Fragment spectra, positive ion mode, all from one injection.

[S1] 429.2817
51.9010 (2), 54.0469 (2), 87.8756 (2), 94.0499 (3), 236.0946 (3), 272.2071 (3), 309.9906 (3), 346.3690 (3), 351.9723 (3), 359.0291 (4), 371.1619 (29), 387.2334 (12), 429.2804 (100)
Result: No confident match or formula. Elutes at 23.4 min.

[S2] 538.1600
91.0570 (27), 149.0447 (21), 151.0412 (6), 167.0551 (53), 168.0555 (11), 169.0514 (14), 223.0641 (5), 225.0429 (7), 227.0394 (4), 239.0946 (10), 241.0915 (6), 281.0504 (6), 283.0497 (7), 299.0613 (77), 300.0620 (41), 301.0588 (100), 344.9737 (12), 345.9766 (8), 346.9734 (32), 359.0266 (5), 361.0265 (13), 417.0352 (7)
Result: No annotation. Elutes at 24.0 min.

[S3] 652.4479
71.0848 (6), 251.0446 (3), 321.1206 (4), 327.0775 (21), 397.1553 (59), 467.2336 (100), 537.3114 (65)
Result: No confident match or formula. Elutes at 24.3 min.

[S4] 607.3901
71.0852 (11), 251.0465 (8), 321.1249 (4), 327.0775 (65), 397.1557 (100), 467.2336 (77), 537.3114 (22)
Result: Ion C38H56O4P+, likely [M+H]+ of C38H55O4P; structure open. Confidence 0.96. Elutes at 24.3 min.
Chance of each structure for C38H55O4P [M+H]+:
CCC(C)(C)c1ccc(OP(=O)(Oc2ccccc2)Oc2ccc(C(C)(C)CC)cc2C(C)(C)CC)c(C(C)(C)CC)c1 (in silico): 11%
CCC(C)(C)c1ccc(OP(=O)(Oc2ccc(C(C)(C)CC)cc2)Oc2ccc(C(C)(C)CC)cc2C(C)(C)CC)cc1 (in silico): 5%
something else: 84%
Fragment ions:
71.0852: C5H11+
251.0465: C12H12O4P+
327.0775: C18H16O4P+
397.1557: C23H26O4P+
467.2336: C28H36O4P+ (C10H20 lost)
537.3114: C33H46O4P+ (C5H10 lost)

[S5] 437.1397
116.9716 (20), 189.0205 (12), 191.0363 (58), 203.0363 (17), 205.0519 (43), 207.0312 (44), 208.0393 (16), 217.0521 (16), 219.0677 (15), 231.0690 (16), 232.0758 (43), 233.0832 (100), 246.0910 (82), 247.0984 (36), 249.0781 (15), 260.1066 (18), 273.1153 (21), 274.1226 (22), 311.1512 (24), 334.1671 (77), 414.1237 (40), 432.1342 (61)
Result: Unassigned. Elutes at 24.9 min.

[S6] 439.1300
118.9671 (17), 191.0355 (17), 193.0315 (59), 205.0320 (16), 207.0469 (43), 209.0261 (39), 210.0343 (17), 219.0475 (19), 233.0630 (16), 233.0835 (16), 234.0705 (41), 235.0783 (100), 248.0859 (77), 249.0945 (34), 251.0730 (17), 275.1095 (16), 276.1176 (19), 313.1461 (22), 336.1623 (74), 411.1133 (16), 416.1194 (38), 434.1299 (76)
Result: Unassigned. Elutes at 24.9 min.

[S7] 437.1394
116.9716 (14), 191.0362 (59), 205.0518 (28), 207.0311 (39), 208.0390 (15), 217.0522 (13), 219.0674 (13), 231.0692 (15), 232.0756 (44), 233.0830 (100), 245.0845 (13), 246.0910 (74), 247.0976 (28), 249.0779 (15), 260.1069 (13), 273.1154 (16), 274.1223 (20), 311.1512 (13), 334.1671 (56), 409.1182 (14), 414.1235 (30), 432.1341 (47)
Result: Unknown. Elutes at 24.9 min.

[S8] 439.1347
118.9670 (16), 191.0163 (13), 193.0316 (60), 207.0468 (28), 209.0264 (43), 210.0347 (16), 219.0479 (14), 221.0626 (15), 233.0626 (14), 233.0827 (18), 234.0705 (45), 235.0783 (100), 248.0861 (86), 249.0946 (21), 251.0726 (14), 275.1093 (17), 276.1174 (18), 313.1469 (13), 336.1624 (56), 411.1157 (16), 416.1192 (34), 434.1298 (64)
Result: Unassigned. Elutes at 24.9 min.

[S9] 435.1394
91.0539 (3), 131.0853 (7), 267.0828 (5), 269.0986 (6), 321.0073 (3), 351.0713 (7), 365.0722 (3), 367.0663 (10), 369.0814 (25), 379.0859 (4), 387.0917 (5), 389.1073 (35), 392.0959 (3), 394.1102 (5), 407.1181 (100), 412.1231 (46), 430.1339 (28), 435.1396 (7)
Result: Not annotated. Elutes at 25.0 min.

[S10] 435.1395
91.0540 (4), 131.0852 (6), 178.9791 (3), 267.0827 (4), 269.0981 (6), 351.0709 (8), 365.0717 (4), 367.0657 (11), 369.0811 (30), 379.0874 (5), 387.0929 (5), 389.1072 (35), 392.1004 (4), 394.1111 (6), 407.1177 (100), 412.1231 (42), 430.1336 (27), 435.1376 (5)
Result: No annotation. Elutes at 25.0 min.

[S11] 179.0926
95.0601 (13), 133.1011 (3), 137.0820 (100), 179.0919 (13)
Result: Ion formula C8H11N4O+; adduct and structure open. Confidence 1.00. Elutes at 25.1 min.
Fragment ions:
95.0601: C5H7N2+ (C3H4N2O lost)
137.0820: C6H9N4+ (C2H2O lost)
179.0919: precursor

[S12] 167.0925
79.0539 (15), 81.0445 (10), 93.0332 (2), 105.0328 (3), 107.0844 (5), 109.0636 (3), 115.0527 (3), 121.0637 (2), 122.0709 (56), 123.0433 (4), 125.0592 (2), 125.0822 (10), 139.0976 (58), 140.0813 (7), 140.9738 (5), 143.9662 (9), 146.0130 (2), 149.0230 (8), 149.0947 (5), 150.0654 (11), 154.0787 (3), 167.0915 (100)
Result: No confident match or formula. Elutes at 25.1 min.

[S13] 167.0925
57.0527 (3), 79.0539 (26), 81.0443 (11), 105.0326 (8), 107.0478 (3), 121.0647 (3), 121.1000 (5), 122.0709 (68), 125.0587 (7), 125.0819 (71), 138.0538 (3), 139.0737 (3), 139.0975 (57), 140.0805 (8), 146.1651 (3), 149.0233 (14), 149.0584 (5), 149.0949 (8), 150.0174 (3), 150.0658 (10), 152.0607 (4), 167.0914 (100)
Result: No confident match or formula. Elutes at 25.3 min.

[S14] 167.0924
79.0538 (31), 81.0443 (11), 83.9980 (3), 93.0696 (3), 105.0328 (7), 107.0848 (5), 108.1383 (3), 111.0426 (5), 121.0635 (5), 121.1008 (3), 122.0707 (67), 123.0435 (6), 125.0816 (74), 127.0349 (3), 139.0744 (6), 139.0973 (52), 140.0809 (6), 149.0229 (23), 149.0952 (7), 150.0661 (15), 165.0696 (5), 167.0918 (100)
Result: No annotation. Elutes at 25.3 min.

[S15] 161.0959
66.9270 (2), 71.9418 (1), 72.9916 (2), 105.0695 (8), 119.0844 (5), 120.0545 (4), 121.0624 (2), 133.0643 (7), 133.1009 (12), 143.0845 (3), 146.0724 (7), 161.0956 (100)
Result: Ion formula C11H13O+; adduct and structure open. Possibly formed in the source. Confidence 1.00. Elutes at 25.6 min.
Fragment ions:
105.0695: C8H9+ (C3H4O lost)
119.0844: C9H11+ (C2H2O lost)
133.0643: C9H9O+ (C2H4 lost)
133.1009: C10H13+ (CO lost)
143.0845: C11H11+ (H2O lost)
146.0724: C10H10O+•
161.0956: precursor

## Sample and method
Source given for the study: environmental samples
Instrument: Q Exactive
Preparation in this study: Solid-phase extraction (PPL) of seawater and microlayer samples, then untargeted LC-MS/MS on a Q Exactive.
This injection: extract: solid-phase extraction (PPL); material: filter; setting: seaspray mesocosm
Dataset: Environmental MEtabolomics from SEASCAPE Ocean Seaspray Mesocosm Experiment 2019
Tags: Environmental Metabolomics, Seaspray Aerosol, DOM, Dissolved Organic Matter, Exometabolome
